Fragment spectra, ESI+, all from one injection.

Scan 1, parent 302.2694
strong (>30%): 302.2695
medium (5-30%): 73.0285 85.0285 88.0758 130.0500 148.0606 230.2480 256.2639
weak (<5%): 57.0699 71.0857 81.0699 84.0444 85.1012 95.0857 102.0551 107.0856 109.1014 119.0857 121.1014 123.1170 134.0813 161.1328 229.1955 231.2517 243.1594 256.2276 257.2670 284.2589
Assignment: Ion C17H36NO3+, likely [M+H]+ of C17H35NO3; structure open. Eluted at 7.9 min. CE 35.
Peak assignments: 302.2695 C17H36NO3+ (precursor) | 284.2589 C17H34NO2+ | 256.2639 C16H34NO+ | 256.2276 C15H30NO2+ | 230.2480 C14H32NO+ | 161.1328 C12H17+ | 134.0813 C5H12NO3+ | 123.1170 C9H15+ | 121.1014 C9H13+ | 119.0857 C9H11+ | 109.1014 C8H13+ | 107.0856 C8H11+ | 102.0551 C4H8NO2+ | 95.0857 C7H11+ | 88.0758 C4H10NO+ | 85.1012 C6H13+ | 85.0285 C4H5O2+ | 84.0444 C4H6NO+ | 81.0699 C6H9+ | 73.0285 C3H5O2+ | 71.0857 C5H11+ | 57.0699 C4H9+

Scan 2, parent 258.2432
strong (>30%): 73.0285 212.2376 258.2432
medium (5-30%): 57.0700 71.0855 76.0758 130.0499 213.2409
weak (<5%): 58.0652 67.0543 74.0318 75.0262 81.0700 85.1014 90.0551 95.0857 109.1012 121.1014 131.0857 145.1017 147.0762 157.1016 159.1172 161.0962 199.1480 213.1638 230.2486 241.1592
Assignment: Ion C15H32NO2+, likely [M+H]+ of C15H31NO2; structure open. Eluted at 7.9 min. CE 35.
Peak assignments: 258.2432 C15H32NO2+ (precursor) | 230.2486 C14H32NO+ | 212.2376 C14H30N+ | 109.1012 C8H13+ | 95.0857 C7H11+ | 90.0551 C3H8NO2+ | 85.1014 C6H13+ | 81.0700 C6H9+ | 76.0758 C3H10NO+ | 73.0285 C3H5O2+ | 71.0855 C5H11+ | 67.0543 C5H7+ | 58.0652 C3H8N+ | 57.0700 C4H9+

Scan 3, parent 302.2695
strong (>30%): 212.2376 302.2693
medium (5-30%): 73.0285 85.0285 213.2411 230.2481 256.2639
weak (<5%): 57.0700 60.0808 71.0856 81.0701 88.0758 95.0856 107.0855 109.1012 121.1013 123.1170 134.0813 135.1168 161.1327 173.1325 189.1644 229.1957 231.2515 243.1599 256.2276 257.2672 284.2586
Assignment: Composition C17H36NO3+; not identified further. Eluted at 7.9 min. CE 35.
Peak assignments: 302.2693 C17H36NO3+ (precursor) | 256.2639 C16H34NO+ | 256.2276 C15H30NO2+ | 230.2481 C14H32NO+ | 212.2376 C14H30N+ | 134.0813 C5H12NO3+ | 95.0856 C7H11+ | 88.0758 C4H10NO+ | 85.0285 C4H5O2+ | 73.0285 C3H5O2+ | 71.0856 C5H11+ | 57.0700 C4H9+

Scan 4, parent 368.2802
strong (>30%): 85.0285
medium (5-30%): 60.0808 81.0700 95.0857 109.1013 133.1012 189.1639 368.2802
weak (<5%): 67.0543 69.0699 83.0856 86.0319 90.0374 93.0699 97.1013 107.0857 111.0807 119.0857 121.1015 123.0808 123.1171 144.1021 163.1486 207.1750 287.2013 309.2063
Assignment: Composition C21H38NO4+; not identified further. Eluted at 7.9 min. CE 35.
Peak assignments: 368.2802 C21H38NO4+ (precursor) | 189.1639 C14H21+ | 144.1021 C7H14NO2+ | 133.1012 C10H13+ | 123.1171 C9H15+ | 109.1013 C8H13+ | 95.0857 C7H11+ | 85.0285 C4H5O2+ | 81.0700 C6H9+ | 67.0543 C5H7+ | 60.0808 C3H10N+

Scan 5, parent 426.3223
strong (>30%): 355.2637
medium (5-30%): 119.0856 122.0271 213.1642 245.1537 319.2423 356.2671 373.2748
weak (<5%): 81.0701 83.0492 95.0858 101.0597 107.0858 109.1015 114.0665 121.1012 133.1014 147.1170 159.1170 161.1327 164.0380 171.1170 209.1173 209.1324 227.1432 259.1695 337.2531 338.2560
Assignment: Level 3: C24H40O5 | [M+NH4]+ | cholic acid or isomer | CC(CCC(=O)O)C1CCC2C3C(O)CC4CC(O)CCC4(C)C3CC(O)C12C. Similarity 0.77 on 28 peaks. Eluted at 7.9 min. CE 35.
Peak assignments: 373.2748 C24H37O3+ | 355.2637 C24H35O2+ | 337.2531 C24H33O+ | 227.1432 C16H19O+ | 213.1642 C16H21+ | 161.1327 C12H17+ | 159.1170 C12H15+ | 147.1170 C11H15+ | 133.1014 C10H13+ | 121.1012 C9H13+ | 119.0856 C9H11+ | 109.1015 C8H13+ | 107.0858 C8H11+ | 101.0597 C5H9O2+ | 95.0858 C7H11+ | 81.0701 C6H9+

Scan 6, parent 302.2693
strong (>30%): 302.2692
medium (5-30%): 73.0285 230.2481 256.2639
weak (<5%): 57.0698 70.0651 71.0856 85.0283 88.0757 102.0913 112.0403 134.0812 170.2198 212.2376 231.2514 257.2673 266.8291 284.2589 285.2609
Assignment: Ion C17H36NO3+, likely [M+H]+ of C17H35NO3; structure open. Eluted at 7.8 min. CE 35.
Peak assignments: 302.2692 C17H36NO3+ (precursor) | 284.2589 C17H34NO2+ | 256.2639 C16H34NO+ | 230.2481 C14H32NO+ | 134.0812 C5H12NO3+ | 102.0913 C5H12NO+ | 88.0757 C4H10NO+ | 85.0283 C4H5O2+ | 73.0285 C3H5O2+ | 71.0856 C5H11+ | 70.0651 C4H8N+ | 57.0698 C4H9+

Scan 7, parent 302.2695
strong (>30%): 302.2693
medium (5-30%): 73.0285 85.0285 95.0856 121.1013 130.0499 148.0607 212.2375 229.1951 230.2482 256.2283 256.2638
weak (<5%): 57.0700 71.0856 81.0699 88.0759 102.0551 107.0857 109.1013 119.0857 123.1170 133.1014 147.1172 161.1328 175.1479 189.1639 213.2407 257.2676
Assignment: Ion C17H36NO3+, likely [M+H]+ of C17H35NO3; structure open. Eluted at 7.9 min. CE 35.
Peak assignments: 302.2693 C17H36NO3+ (precursor) | 256.2638 C16H34NO+ | 230.2482 C14H32NO+ | 212.2375 C14H30N+ | 189.1639 C14H21+ | 161.1328 C12H17+ | 147.1172 C11H15+ | 133.1014 C10H13+ | 123.1170 C9H15+ | 121.1013 C9H13+ | 119.0857 C9H11+ | 109.1013 C8H13+ | 107.0857 C8H11+ | 102.0551 C4H8NO2+ | 95.0856 C7H11+ | 88.0759 C4H10NO+ | 85.0285 C4H5O2+ | 81.0699 C6H9+ | 73.0285 C3H5O2+ | 71.0856 C5H11+ | 57.0700 C4H9+

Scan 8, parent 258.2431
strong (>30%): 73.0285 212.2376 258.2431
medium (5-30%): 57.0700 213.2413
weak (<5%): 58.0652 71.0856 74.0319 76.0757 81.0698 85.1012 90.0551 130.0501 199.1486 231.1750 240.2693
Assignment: Level 3: related to the [M+H]+ ion of a known compound, CCCCCCCCCCCCNC(C)(C)C(=O)O, with -CH2 (-14.0157 Da). So [M+H]+ of C15H31NO2. The formula is firmer than the structure. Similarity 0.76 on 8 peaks. Eluted at 7.9 min. CE 35.
Peak assignments: 258.2431 C15H32NO2+ (precursor) | 212.2376 C14H30N+ | 90.0551 C3H8NO2+ | 85.1012 C6H13+ | 73.0285 C3H5O2+ | 71.0856 C5H11+ | 58.0652 C3H8N+ | 57.0700 C4H9+

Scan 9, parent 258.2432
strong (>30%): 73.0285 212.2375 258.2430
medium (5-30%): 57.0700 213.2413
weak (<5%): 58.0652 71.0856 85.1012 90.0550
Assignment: Ion C15H32NO2+, likely [M+H]+ of C15H31NO2; structure open. Eluted at 7.8 min. CE 35.
Peak assignments: 258.2430 C15H32NO2+ (precursor) | 212.2375 C14H30N+ | 90.0550 C3H8NO2+ | 73.0285 C3H5O2+ | 71.0856 C5H11+ | 57.0700 C4H9+

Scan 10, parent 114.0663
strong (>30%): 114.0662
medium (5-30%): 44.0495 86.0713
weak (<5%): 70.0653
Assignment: Ion C4H8N3O+, likely [M+H]+ of C4H7N3O; structure open. Eluted at 7.8 min. CE 35.
Peak assignments: 114.0662 C4H8N3O+ (precursor) | 86.0713 C3H8N3+ | 44.0495 C2H6N+
Possible structures for C4H7N3O [M+H]+ (probability): Creatinine, CN1CC(=O)NC1=N, p=36% | something else, p=64%

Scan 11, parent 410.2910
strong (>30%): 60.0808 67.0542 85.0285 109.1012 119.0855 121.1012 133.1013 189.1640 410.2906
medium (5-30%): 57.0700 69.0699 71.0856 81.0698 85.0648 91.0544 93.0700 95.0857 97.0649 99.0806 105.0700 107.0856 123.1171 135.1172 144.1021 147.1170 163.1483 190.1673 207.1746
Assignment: CAR 16:3;O, C23H39NO5, [M+H]+; acylcarnitine by its class-specific fragments. The places of the oxygens and of any double bond are not determined. Eluted at 7.8 min. CE 35.
Peak assignments: 410.2906 C23H40NO5+ (precursor) | 207.1746 C14H23O+ | 189.1640 C14H21+ | 163.1483 C12H19+ | 147.1170 C11H15+ | 144.1021 C7H14NO2+ | 135.1172 C10H15+ | 133.1013 C10H13+ | 123.1171 C9H15+ | 121.1012 C9H13+ | 119.0855 C9H11+ | 109.1012 C8H13+ | 107.0856 C8H11+ | 105.0700 C8H9+ | 99.0806 C6H11O+ | 97.0649 C6H9O+ | 95.0857 C7H11+ | 93.0700 C7H9+ | 91.0544 C7H7+ | 85.0648 C5H9O+ | 85.0285 C4H5O2+ | 81.0698 C6H9+ | 71.0856 C5H11+ | 69.0699 C5H9+ | 67.0542 C5H7+ | 60.0808 C3H10N+ | 57.0700 C4H9+

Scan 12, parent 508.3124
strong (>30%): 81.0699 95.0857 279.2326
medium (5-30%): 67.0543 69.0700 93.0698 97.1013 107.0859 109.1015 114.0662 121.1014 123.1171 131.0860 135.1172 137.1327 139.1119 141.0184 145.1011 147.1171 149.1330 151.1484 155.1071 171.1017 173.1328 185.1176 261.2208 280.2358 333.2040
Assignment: Ion C24H46NO10+, likely [M+NH4]+ of C24H42O10; structure open. Eluted at 7.8 min. CE 35.
Peak assignments: 279.2326 C18H31O2+ | 261.2208 C18H29O+ | 185.1176 C10H17O3+ | 173.1328 C13H17+ | 171.1017 C9H15O3+ | 155.1071 C9H15O2+ | 151.1484 C11H19+ | 149.1330 C11H17+ | 147.1171 C11H15+ | 145.1011 C11H13+ | 141.0184 C6H5O4+ | 139.1119 C9H15O+ | 137.1327 C10H17+ | 135.1172 C10H15+ | 131.0860 C10H11+ | 123.1171 C9H15+ | 121.1014 C9H13+ | 109.1015 C8H13+ | 107.0859 C8H11+ | 97.1013 C7H13+ | 95.0857 C7H11+ | 93.0698 C7H9+ | 81.0699 C6H9+ | 69.0700 C5H9+ | 67.0543 C5H7+
Possible structures for C24H42O10 [M+NH4]+ (probability): 12-Hydroxy-13-O-glucuronoside-octadec-9Z-enoate, CCCCCC(O)C(CC=CCCCCCCCC(=O)O)OC1OC(C(=O)O)C(O)C(O)C1O, p=11% | 12-O-Glucuronoside-13-hydroxyoctadec-9Z-enoate, CCCCCC(OC1OC(C(=O)O)C(O)C(O)C1O)C(O)CC=CCCCCCCCC(=O)O, p=11% | 9-Hydroxy-10-O-glucuronoside-12Z-octadecenoate, CCCCCC=CCC(OC1OC(C(=O)O)C(O)C(O)C1O)C(O)CCCCCCCC(=O)O, p=6% | 10-Hydroxy-octadec-12Z-enoate-9-glucuronide, CCCCCC=CCC(O)C(CCCCCCCC(=O)O)OC1OC(C(=O)O)C(O)C(O)C1O, p=4% | something else, p=68%

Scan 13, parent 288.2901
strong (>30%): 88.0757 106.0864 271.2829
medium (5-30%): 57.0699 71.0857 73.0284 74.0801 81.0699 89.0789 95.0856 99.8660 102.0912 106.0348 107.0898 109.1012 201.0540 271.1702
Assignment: Composition C17H38NO2+; not identified further. Eluted at 7.9 min. CE 35.
Peak assignments: 109.1012 C8H13+ | 95.0856 C7H11+ | 81.0699 C6H9+ | 73.0284 C3H5O2+ | 71.0857 C5H11+ | 57.0699 C4H9+

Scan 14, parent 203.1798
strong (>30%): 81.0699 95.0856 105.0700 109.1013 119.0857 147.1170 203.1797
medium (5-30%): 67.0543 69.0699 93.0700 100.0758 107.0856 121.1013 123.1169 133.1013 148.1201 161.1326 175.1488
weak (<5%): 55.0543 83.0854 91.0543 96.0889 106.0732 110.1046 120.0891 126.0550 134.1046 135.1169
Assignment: Composition C15H23+; not identified further. Eluted at 7.9 min. CE 35.
Peak assignments: 203.1797 C15H23+ (precursor) | 175.1488 C13H19+ | 161.1326 C12H17+ | 147.1170 C11H15+ | 135.1169 C10H15+ | 133.1013 C10H13+ | 123.1169 C9H15+ | 121.1013 C9H13+ | 119.0857 C9H11+ | 109.1013 C8H13+ | 107.0856 C8H11+ | 105.0700 C8H9+ | 95.0856 C7H11+ | 93.0700 C7H9+ | 91.0543 C7H7+ | 83.0854 C6H11+ | 81.0699 C6H9+ | 69.0699 C5H9+ | 67.0543 C5H7+ | 55.0543 C4H7+

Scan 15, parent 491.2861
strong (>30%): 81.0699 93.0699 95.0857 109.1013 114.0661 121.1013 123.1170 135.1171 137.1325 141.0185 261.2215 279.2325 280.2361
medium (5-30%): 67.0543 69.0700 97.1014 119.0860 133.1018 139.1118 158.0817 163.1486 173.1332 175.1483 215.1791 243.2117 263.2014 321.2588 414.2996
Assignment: Ion C24H43O10+, likely [M+H]+ of C24H42O10; structure open. Eluted at 7.8 min. CE 35.
Peak assignments: 279.2325 C18H31O2+ | 263.2014 C17H27O2+ | 261.2215 C18H29O+ | 243.2117 C18H27+ | 215.1791 C16H23+ | 175.1483 C13H19+ | 173.1332 C13H17+ | 163.1486 C12H19+ | 141.0185 C6H5O4+ | 139.1118 C9H15O+ | 137.1325 C10H17+ | 135.1171 C10H15+ | 133.1018 C10H13+ | 123.1170 C9H15+ | 121.1013 C9H13+ | 119.0860 C9H11+ | 109.1013 C8H13+ | 97.1014 C7H13+ | 95.0857 C7H11+ | 93.0699 C7H9+ | 81.0699 C6H9+ | 69.0700 C5H9+ | 67.0543 C5H7+
Possible structures for C24H42O10 [M+H]+ (probability): 9-Hydroxy-10-O-glucuronoside-12Z-octadecenoate, CCCCCC=CCC(OC1OC(C(=O)O)C(O)C(O)C1O)C(O)CCCCCCCC(=O)O, p=11% | 12-O-Glucuronoside-13-hydroxyoctadec-9Z-enoate, CCCCCC(OC1OC(C(=O)O)C(O)C(O)C1O)C(O)CC=CCCCCCCCC(=O)O, p=9% | 12-Hydroxy-13-O-glucuronoside-octadec-9Z-enoate, CCCCCC(O)C(CC=CCCCCCCCC(=O)O)OC1OC(C(=O)O)C(O)C(O)C1O, p=6% | something else, p=74%

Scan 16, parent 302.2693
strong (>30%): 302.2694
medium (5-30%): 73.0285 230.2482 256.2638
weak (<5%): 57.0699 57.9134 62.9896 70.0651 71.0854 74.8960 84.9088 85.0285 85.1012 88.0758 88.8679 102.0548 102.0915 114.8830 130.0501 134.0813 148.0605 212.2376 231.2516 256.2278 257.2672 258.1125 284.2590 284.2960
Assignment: Ion C17H36NO3+, likely [M+H]+ of C17H35NO3; structure open. Eluted at 7.8 min. CE 35.
Peak assignments: 302.2694 C17H36NO3+ (precursor) | 284.2590 C17H34NO2+ | 256.2638 C16H34NO+ | 256.2278 C15H30NO2+ | 230.2482 C14H32NO+ | 212.2376 C14H30N+ | 134.0813 C5H12NO3+ | 102.0915 C5H12NO+ | 88.0758 C4H10NO+ | 85.0285 C4H5O2+ | 73.0285 C3H5O2+ | 57.0699 C4H9+

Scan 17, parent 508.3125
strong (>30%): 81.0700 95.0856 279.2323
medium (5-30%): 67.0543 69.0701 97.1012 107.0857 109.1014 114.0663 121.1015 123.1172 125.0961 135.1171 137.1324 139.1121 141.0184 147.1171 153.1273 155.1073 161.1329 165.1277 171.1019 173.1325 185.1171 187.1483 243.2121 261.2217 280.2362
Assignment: Ion C24H46NO10+, likely [M+NH4]+ of C24H42O10; structure open. Eluted at 7.8 min. CE 35.
Peak assignments: 279.2323 C18H31O2+ | 261.2217 C18H29O+ | 187.1483 C14H19+ | 185.1171 C10H17O3+ | 173.1325 C13H17+ | 171.1019 C9H15O3+ | 165.1277 C11H17O+ | 161.1329 C12H17+ | 155.1073 C9H15O2+ | 153.1273 C10H17O+ | 147.1171 C11H15+ | 141.0184 C6H5O4+ | 139.1121 C9H15O+ | 137.1324 C10H17+ | 135.1171 C10H15+ | 125.0961 C8H13O+ | 123.1172 C9H15+ | 121.1015 C9H13+ | 109.1014 C8H13+ | 107.0857 C8H11+ | 97.1012 C7H13+ | 95.0856 C7H11+ | 81.0700 C6H9+ | 69.0701 C5H9+ | 67.0543 C5H7+
Possible structures for C24H42O10 [M+NH4]+ (probability): 12-Hydroxy-13-O-glucuronoside-octadec-9Z-enoate, CCCCCC(O)C(CC=CCCCCCCCC(=O)O)OC1OC(C(=O)O)C(O)C(O)C1O, p=11% | 12-O-Glucuronoside-13-hydroxyoctadec-9Z-enoate, CCCCCC(OC1OC(C(=O)O)C(O)C(O)C1O)C(O)CC=CCCCCCCCC(=O)O, p=11% | 9-Hydroxy-10-O-glucuronoside-12Z-octadecenoate, CCCCCC=CCC(OC1OC(C(=O)O)C(O)C(O)C1O)C(O)CCCCCCCC(=O)O, p=6% | 10-Hydroxy-octadec-12Z-enoate-9-glucuronide, CCCCCC=CCC(O)C(CCCCCCCC(=O)O)OC1OC(C(=O)O)C(O)C(O)C1O, p=4% | something else, p=68%

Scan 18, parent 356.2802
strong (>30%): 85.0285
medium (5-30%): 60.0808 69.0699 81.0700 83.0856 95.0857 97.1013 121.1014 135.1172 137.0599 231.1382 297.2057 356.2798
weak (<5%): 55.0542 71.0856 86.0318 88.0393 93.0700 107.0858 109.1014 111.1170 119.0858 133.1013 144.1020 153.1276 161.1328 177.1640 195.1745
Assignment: CAR 13:1, C20H37NO4, [M+H]+; acylcarnitine by its class-specific fragments. The chain is known only by its carbons and double bonds. Eluted at 7.9 min. CE 35.
Peak assignments: 356.2798 C20H38NO4+ (precursor) | 297.2057 C17H29O4+ | 137.0599 C8H9O2+ | 135.1172 C10H15+ | 121.1014 C9H13+ | 111.1170 C8H15+ | 107.0858 C8H11+ | 97.1013 C7H13+ | 95.0857 C7H11+ | 93.0700 C7H9+ | 85.0285 C4H5O2+ | 83.0856 C6H11+ | 81.0700 C6H9+ | 69.0699 C5H9+ | 60.0808 C3H10N+

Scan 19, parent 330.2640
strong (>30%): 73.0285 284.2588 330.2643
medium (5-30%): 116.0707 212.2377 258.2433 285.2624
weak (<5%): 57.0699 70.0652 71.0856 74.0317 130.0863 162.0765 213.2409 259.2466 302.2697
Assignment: Composition C18H36NO4+; not identified further. Eluted at 7.9 min. CE 35.
Peak assignments: 330.2643 C18H36NO4+ (precursor) | 284.2588 C17H34NO2+ | 258.2433 C15H32NO2+ | 212.2377 C14H30N+ | 116.0707 C5H10NO2+ | 73.0285 C3H5O2+ | 57.0699 C4H9+

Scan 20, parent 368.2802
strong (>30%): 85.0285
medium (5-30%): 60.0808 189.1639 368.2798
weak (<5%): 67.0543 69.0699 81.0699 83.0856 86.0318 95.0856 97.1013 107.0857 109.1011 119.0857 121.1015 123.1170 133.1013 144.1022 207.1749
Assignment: Composition C21H38NO4+; not identified further. Eluted at 7.9 min. CE 35.
Peak assignments: 368.2798 C21H38NO4+ (precursor) | 189.1639 C14H21+ | 144.1022 C7H14NO2+ | 109.1011 C8H13+ | 95.0856 C7H11+ | 85.0285 C4H5O2+ | 81.0699 C6H9+ | 69.0699 C5H9+ | 60.0808 C3H10N+

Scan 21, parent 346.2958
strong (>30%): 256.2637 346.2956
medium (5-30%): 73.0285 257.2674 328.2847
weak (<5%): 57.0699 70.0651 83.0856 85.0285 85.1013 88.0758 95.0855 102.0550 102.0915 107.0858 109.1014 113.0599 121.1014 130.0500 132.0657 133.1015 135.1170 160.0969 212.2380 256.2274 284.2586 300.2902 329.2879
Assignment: Tentative composition C19H40NO4+. Eluted at 7.9 min. CE 35.
Peak assignments: 346.2956 C19H40NO4+ (precursor) | 328.2847 C19H38NO3+ | 284.2586 C17H34NO2+ | 256.2637 C16H34NO+ | 256.2274 C15H30NO2+ | 212.2380 C14H30N+ | 130.0500 C5H8NO3+ | 102.0915 C5H12NO+ | 88.0758 C4H10NO+ | 85.0285 C4H5O2+ | 73.0285 C3H5O2+ | 57.0699 C4H9+

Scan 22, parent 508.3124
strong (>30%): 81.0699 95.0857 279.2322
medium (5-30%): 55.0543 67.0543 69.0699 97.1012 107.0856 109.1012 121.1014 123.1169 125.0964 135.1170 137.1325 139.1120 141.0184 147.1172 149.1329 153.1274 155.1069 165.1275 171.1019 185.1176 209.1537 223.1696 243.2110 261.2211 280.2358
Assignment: Ion C24H46NO10+, likely [M+NH4]+ of C24H42O10; structure open. Likely class: Fatty Acyls. Eluted at 7.8 min. CE 35.
Peak assignments: 279.2322 C18H31O2+ | 261.2211 C18H29O+ | 243.2110 C18H27+ | 223.1696 C14H23O2+ | 209.1537 C13H21O2+ | 185.1176 C10H17O3+ | 171.1019 C9H15O3+ | 165.1275 C11H17O+ | 155.1069 C9H15O2+ | 153.1274 C10H17O+ | 149.1329 C11H17+ | 147.1172 C11H15+ | 141.0184 C6H5O4+ | 139.1120 C9H15O+ | 137.1325 C10H17+ | 135.1170 C10H15+ | 125.0964 C8H13O+ | 123.1169 C9H15+ | 121.1014 C9H13+ | 109.1012 C8H13+ | 107.0856 C8H11+ | 97.1012 C7H13+ | 95.0857 C7H11+ | 81.0699 C6H9+ | 69.0699 C5H9+ | 67.0543 C5H7+ | 55.0543 C4H7+
Possible structures for C24H42O10 [M+NH4]+ (probability): 12-Hydroxy-13-O-glucuronoside-octadec-9Z-enoate, CCCCCC(O)C(CC=CCCCCCCCC(=O)O)OC1OC(C(=O)O)C(O)C(O)C1O, p=11% | 12-O-Glucuronoside-13-hydroxyoctadec-9Z-enoate, CCCCCC(OC1OC(C(=O)O)C(O)C(O)C1O)C(O)CC=CCCCCCCCC(=O)O, p=11% | 9-Hydroxy-10-O-glucuronoside-12Z-octadecenoate, CCCCCC=CCC(OC1OC(C(=O)O)C(O)C(O)C1O)C(O)CCCCCCCC(=O)O, p=6% | 10-Hydroxy-octadec-12Z-enoate-9-glucuronide, CCCCCC=CCC(O)C(CCCCCCCC(=O)O)OC1OC(C(=O)O)C(O)C(O)C1O, p=4% | something else, p=68%

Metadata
Instrument: Thermo Orbitrap Exploris 480
Study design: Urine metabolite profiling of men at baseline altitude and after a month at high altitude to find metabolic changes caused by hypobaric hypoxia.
Run type: pooled QC
This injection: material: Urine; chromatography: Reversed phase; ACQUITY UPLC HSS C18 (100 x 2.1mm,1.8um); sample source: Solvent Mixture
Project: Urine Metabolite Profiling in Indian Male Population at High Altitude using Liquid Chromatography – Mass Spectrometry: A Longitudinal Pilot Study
